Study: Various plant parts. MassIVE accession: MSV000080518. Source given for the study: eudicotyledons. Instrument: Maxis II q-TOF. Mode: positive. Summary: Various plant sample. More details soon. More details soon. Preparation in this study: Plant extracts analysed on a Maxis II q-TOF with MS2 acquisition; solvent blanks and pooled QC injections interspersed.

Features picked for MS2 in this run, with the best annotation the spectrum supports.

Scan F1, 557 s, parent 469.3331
95.0852 4 C7H11+
107.0852 4 C8H11+
109.1013 5 C8H13+
123.1181 4
137.0959 6 C9H13O+
151.1114 5 C10H15O+
177.0912 5 C11H13O2+
221.1171 9 C13H17O3+
251.1282 4 C14H19O4+
423.3253 7 C29H43O2+
441.3360 5 C29H45O3+
451.3206 54 C30H43O3+
452.3252 16
469.3312 100 C30H45O4+ (precursor)
Identity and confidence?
Composition C30H45O4+; not identified further. Confidence 1.00.

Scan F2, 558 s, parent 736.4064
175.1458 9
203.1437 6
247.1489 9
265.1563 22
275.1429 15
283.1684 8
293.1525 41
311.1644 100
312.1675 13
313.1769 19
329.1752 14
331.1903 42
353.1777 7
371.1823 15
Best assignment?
Not annotated.

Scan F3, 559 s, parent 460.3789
159.1167 7
161.1320 9
177.1266 14
179.1418 8
191.1800 24 C14H23+
217.1592 13 C15H21O+
235.1685 9
407.3305 56 C29H43O+
408.3322 10
425.3420 100 C29H45O2+
426.3453 25
442.3403 8
443.3520 41 C29H47O3+
460.3787 15 C29H50NO3+ (precursor)
What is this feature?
C29H50NO3+; most likely C29H46O3 as [M+NH4]+. No structure assigned. Confidence 0.94.

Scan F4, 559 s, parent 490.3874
95.0854 12 C7H11+
135.1167 11
361.3095 48 C24H41O2+
379.3173 15
397.3110 13 C27H41O2+
421.3383 32 C29H43NO+•
437.3390 17
439.3568 62
440.3582 12
455.3513 100 C30H47O3+
456.3530 21
473.3617 62 C30H49O4+
474.3639 11
490.3869 19 C30H52NO4+ (precursor)
Best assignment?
Composition C30H52NO4+; not identified further. Confidence 1.00.

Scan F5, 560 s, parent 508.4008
95.0854 19 C7H11+
107.0861 16 C8H11+
135.1171 21
161.1333 16
189.1639 19 C14H21+
191.1790 49 C14H23+
203.1778 17
207.1736 17
439.3548 31
455.3503 16
457.3689 28
473.3628 100 C30H49O4+
474.3645 18
491.3716 20
What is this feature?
C30H54NO5+; most likely C30H50O5 as [M+NH4]+. No structure assigned. Confidence 0.97.

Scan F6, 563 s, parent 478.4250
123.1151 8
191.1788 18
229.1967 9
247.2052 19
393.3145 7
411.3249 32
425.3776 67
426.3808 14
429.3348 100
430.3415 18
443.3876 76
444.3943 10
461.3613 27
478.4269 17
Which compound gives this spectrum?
Unassigned.

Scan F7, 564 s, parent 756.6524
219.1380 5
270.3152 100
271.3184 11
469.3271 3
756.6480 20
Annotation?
Unassigned.

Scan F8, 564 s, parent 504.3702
107.0853 21 C8H11+
123.1164 26
125.0957 28 C8H13O+
133.1013 30
135.0800 24 C9H11O+
149.0957 29 C10H13O+
153.0904 24
177.0907 20 C11H13O2+
219.1378 100 C14H19O2+
319.2252 22
329.2466 32 C22H33O2+
451.3195 42 C30H43O3+
469.3306 98 C30H45O4+
487.3415 36 C30H47O5+
Annotation?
C30H50NO5+; most likely C30H46O5 as [M+NH4]+. No structure assigned. Confidence 0.99.
